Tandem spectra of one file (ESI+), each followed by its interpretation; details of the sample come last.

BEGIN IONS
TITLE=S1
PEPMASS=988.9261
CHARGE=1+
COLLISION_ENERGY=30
689.642 999 C45H85O4+
95.085 899 C7H11+
715.657 697 C47H87O4+
577.524 560
97.101 439 C7H13+
109.101 407 C8H13+
687.623 378
208.191 293
69.070 276 C5H9+
71.085 274 C5H11+
END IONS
Best ion formula, uncertain: C63H122NO6+. It comes off at 29.2 min.

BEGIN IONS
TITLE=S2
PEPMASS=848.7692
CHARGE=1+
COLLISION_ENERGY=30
95.085 999 C7H11+
81.070 959 C6H9+
69.070 797 C5H9+
549.481 740
83.085 739 C6H11+
121.101 622 C9H13+
97.101 602 C7H13+
577.517 569 C37H69O4+
71.085 524 C5H11+
575.502 513 C37H67O4+
109.101 494 C8H13+
85.101 439 C6H13+
135.117 432 C10H15+
67.054 413 C5H7+
612.509 277
358.121 270
632.932 258
123.116 250 C9H15+
206.119 243
93.070 231 C7H9+
END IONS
Composition C53H102NO6+; not identified further. Likely class: Glycerolipids. Estimated probability 1.00. It comes off at 29.2 min.

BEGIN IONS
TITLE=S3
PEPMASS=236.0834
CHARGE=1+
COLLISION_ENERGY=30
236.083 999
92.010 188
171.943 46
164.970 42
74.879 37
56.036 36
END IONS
No annotation. It comes off at 29.2 min.

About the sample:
Source: Mus musculus
MS platform: Thermo Q Exactive Orbitrap
Sample: genotype: wild type; treatment: branched-chain fatty acid mix (iso-FA 16:0, iso-FA 17:0, anteiso-FA 17:0); dose: 100 uM; strain: 3T3-L1; material: differentiated adipocytes (cultured cells); time: 96 h
Data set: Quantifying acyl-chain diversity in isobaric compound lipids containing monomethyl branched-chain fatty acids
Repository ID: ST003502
